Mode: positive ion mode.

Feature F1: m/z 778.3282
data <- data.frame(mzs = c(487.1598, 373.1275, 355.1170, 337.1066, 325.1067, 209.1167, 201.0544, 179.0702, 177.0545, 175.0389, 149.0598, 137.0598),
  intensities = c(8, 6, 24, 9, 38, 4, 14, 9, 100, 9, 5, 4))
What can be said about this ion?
Ion C38H52NO16+, likely [M+NH4]+ of C38H48O16; structure open. Class: Lignan glycosides. Retention time: 5.1 min.
Annotated peaks: 487.1598: C25H27O10+; 373.1275: C20H21O7+; 355.1170: C20H19O6+; 337.1066: C20H17O5+; 325.1067: C19H17O5+; 209.1167: C12H17O3+; 201.0544: C12H9O3+; 179.0702: C10H11O3+; 177.0545: C10H9O3+; 175.0389: C10H7O3+; 149.0598: C9H9O2+; 137.0598: C8H9O2+

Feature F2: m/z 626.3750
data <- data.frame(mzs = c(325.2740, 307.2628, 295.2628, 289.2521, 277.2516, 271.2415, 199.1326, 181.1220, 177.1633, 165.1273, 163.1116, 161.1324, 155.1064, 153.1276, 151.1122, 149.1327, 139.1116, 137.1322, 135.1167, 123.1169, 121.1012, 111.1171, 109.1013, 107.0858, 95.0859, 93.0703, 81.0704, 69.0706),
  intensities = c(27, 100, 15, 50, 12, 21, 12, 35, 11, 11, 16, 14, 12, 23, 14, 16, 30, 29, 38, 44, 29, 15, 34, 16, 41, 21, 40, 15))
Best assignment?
Ion C29H56NO13+, likely [M+NH4]+ of C29H52O13; structure open. Retention time: 5.2 min.
Annotated peaks: 325.2740: C20H37O3+; 307.2628: C20H35O2+; 295.2628: C19H35O2+; 289.2521: C20H33O+; 277.2516: C19H33O+; 271.2415: C20H31+; 199.1326: C11H19O3+; 181.1220: C11H17O2+; 177.1633: C13H21+; 165.1273: C11H17O+; 163.1116: C11H15O+; 161.1324: C12H17+; 155.1064: C9H15O2+; 153.1276: C10H17O+; 151.1122: C10H15O+; 149.1327: C11H17+; 139.1116: C9H15O+; 137.1322: C10H17+; 135.1167: C10H15+; 123.1169: C9H15+; 121.1012: C9H13+; 111.1171: C8H15+; 109.1013: C8H13+; 107.0858: C8H11+; 95.0859: C7H11+; 93.0703: C7H9+; 81.0704: C6H9+; 69.0706: C5H9+

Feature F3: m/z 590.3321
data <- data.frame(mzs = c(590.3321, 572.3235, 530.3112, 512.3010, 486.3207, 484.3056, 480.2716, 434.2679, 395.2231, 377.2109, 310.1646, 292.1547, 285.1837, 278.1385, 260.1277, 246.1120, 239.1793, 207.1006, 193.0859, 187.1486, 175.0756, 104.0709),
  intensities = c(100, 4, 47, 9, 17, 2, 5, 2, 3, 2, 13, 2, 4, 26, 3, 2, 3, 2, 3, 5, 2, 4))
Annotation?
The ion is C32H48NO9+. Retention time: 5.2 min.
Annotated peaks: 590.3321: C32H48NO9+ precursor; 572.3235: C32H46NO8+ loss of H2O; 530.3112: C30H44NO7+ loss of C2H4O2; 512.3010: C30H42NO6+ loss of C2H6O3; 486.3207: C29H44NO5+; 484.3056: C29H42NO5+; 395.2231: C25H31O4+; 310.1646: C16H24NO5+; 292.1547: C16H22NO4+; 285.1837: C19H25O2+; 278.1385: C15H20NO4+; 260.1277: C15H18NO3+; 246.1120: C14H16NO3+; 239.1793: C18H23+; 207.1006: C12H15O3+; 193.0859: C11H13O3+; 187.1486: C14H19+; 175.0756: C11H11O2+; 104.0709: C4H10NO2+

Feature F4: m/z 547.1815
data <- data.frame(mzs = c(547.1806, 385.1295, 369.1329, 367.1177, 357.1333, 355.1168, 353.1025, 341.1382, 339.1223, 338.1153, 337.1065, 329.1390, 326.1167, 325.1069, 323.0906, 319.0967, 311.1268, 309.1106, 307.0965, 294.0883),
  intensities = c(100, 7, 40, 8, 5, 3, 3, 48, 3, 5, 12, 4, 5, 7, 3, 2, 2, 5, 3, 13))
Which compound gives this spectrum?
Ion formula probably C27H31O12+. Retention time: 5.3 min.
Annotated peaks: 547.1806: C27H31O12+ precursor; 385.1295: C21H21O7+; 369.1329: C21H21O6+; 367.1177: C21H19O6+; 357.1333: C20H21O6+; 355.1168: C20H19O6+; 353.1025: C20H17O6+; 341.1382: C20H21O5+; 339.1223: C20H19O5+; 338.1153: C20H18O5+•; 337.1065: C20H17O5+; 329.1390: C19H21O5+; 325.1069: C19H17O5+; 323.0906: C19H15O5+; 319.0967: C20H15O4+; 311.1268: C19H19O4+; 309.1106: C19H17O4+; 307.0965: C19H15O4+; 294.0883: C18H14O4+•

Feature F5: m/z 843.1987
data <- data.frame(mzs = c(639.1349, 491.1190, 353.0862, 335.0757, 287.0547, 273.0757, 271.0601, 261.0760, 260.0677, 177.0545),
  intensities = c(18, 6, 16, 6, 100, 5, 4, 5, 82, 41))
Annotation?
The ion is C39H39O21+. Class: Flavonoids. Retention time: 5.4 min.
Annotated peaks: 639.1349: C31H27O15+; 491.1190: C23H23O12+; 353.0862: C16H17O9+; 335.0757: C16H15O8+; 287.0547: C15H11O6+; 273.0757: C15H13O5+; 271.0601: C15H11O5+; 261.0760: C14H13O5+; 260.0677: C14H12O5+•; 177.0545: C10H9O3+

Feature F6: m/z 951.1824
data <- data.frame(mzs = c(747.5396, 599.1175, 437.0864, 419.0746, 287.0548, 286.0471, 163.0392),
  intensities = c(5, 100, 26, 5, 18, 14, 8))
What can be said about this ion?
Not annotated. Retention time: 5.5 min.

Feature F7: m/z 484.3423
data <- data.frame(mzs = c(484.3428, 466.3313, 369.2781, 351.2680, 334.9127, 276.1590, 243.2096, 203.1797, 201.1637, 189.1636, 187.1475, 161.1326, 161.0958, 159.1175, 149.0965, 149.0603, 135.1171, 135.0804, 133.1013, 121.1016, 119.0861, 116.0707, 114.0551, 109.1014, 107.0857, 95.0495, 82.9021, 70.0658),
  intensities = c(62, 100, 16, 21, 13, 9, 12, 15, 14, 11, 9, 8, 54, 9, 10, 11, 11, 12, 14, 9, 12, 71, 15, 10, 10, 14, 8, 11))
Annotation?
The ion is C30H46NO4+. Retention time: 5.5 min.
Annotated peaks: 484.3428: C30H46NO4+ precursor; 466.3313: C30H44NO3+ loss of H2O; 369.2781: C25H37O2+; 351.2680: C25H35O+; 276.1590: C16H22NO3+; 243.2096: C18H27+; 203.1797: C15H23+; 201.1637: C15H21+; 189.1636: C14H21+; 187.1475: C14H19+; 161.1326: C12H17+; 161.0958: C11H13O+; 159.1175: C12H15+; 149.0965: C10H13O+; 149.0603: C9H9O2+; 135.1171: C10H15+; 135.0804: C9H11O+; 133.1013: C10H13+; 121.1016: C9H13+; 119.0861: C9H11+; 116.0707: C5H10NO2+; 114.0551: C5H8NO2+; 109.1014: C8H13+; 107.0857: C8H11+; 95.0495: C6H7O+; 70.0658: C4H8N+

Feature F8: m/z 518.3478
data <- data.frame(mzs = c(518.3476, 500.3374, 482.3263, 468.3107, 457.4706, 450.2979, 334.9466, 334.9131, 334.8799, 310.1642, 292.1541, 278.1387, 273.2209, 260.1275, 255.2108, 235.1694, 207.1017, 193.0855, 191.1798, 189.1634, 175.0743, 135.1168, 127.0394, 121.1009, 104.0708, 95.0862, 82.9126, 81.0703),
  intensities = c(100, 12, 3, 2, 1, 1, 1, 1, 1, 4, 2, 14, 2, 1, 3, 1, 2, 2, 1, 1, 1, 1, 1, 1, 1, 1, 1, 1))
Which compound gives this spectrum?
Ion formula probably C30H48NO6+. Retention time: 5.6 min.
Annotated peaks: 518.3476: C30H48NO6+ precursor; 500.3374: C30H46NO5+ loss of H2O; 482.3263: C30H44NO4+ loss of 2 H2O; 468.3107: C29H42NO4+ loss of CH6O2; 310.1642: C16H24NO5+; 292.1541: C16H22NO4+; 278.1387: C15H20NO4+; 273.2209: C19H29O+; 260.1275: C15H18NO3+; 255.2108: C19H27+; 235.1694: C15H23O2+; 207.1017: C12H15O3+; 193.0855: C11H13O3+; 191.1798: C14H23+; 189.1634: C14H21+; 135.1168: C10H15+; 127.0394: C6H7O3+; 121.1009: C9H13+; 104.0708: C4H10NO2+; 95.0862: C7H11+; 81.0703: C6H9+

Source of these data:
Source: Salvia verticillata
MS platform: Orbitrap Fusion
Study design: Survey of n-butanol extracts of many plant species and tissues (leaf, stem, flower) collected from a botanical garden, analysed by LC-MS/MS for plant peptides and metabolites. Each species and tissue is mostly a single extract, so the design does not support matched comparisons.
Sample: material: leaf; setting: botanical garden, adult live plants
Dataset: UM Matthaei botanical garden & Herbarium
Tags: Plant peptides
